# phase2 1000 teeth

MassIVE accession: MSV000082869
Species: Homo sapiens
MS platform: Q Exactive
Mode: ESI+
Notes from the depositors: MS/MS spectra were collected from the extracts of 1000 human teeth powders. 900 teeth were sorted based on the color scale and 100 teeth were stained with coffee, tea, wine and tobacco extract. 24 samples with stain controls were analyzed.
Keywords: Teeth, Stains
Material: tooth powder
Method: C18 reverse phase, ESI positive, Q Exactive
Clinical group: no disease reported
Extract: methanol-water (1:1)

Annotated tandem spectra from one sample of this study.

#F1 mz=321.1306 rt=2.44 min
strong (>30%): 321.1306 [C15H22NaO6+ (precursor)]
medium (5-30%): 272.1027 261.1231 203.1177
weak (<5%): 176.1068 177.0910 [C11H13O2+ (loss of C4H9NaO4)] 246.1229 229.0979 86.0238 235.1446 289.1293
Assignment: C15H22NaO6+; most likely C15H22O6 as [M+Na]+. No structure assigned. Another ion of the same compound would help confirm this. (p = 0.91)

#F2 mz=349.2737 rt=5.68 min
strong (>30%): 349.2740 [C22H37O3+ (precursor)] 179.1432 [C12H19O+ (loss of C10H18O2)]
medium (5-30%): 123.0805 [C8H11O+] 293.2109 [C18H29O3+ (loss of C4H8)] 331.2630 [C22H35O2+ (loss of H2O)]
weak (<5%): 121.1012 [C9H13+] 95.0857 [C7H11+] 107.0857 [C8H11+] 81.0702 [C6H9+] 93.0700 [C7H9+] 109.0647 [C7H9O+] 109.1015 [C8H13+] 133.1013 [C10H13+] 119.0856 [C9H11+] 149.1330 [C11H17+] 83.0858 [C6H11+] 105.0699 [C8H9+] 147.1173 [C11H15+] 289.2519 [C20H33O+ (loss of C2H4O2)] 135.1170 [C10H15+] 137.0961 [C9H13O+] 123.1168 [C9H15+] 193.1584 [C13H21O+ (loss of C9H16O2)] 275.2004 [C18H27O2+ (loss of C4H10O)] 135.0806 [C9H11O+] 159.1171 [C12H15+ (loss of C10H22O3)] 161.1329 [C12H17+ (loss of C10H20O3)] 145.1013 [C11H13+]
Assignment: C22H37O3+; most likely C22H36O3 as [M+H]+. No structure assigned. (p = 0.78).
Chance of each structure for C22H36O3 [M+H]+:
12,15-Epoxy-13,14-dimethyleicosa-10,12,14-trienoic acid, CCCCCc1oc(C=CCCCCCCCCC(=O)O)c(C)c1C, p=34%
not listed, p=66%

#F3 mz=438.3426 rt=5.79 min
strong (>30%): 89.0599 [C4H9O2+] 140.0683 133.0860 [C6H13O3+] 103.0391 [C4H7O3+] 103.0755 [C5H11O2+] 239.1492 [C10H23O6+ (loss of C12H25NO)] 85.1013 [C6H13+]
medium (5-30%): 421.3568 87.0441 [C4H7O2+] 131.0702 [C6H11O3+] 177.1125 [C8H17O4+] 207.1232 [C9H19O5+] 147.0653 [C6H11O4+] 379.2488 147.1013 [C7H15O3+]
weak (<5%): 253.1282 [C10H21O7+ (loss of C12H27N)] 99.1166 [C7H15+] 235.1177 [C10H19O6+] 111.1169 121.0861 151.0969 257.2472 163.0975 107.0705 97.1011 355.2180 320.0803 374.7508
Assignment: C22H48NO7+; most likely C22H44O7 as [M+NH4]+. No structure assigned. (p = 0.91).
Chance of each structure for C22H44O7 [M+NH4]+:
3,6,9,12,15-Pentaoxaheptacosanoicacid, CCCCCCCCCCCCOCCOCCOCCOCCOCC(=O)O, p=30%
CCCCCCCCCCCCOC(=O)COCCOCCOCCOCCO (in silico), p=3%
not listed, p=67%
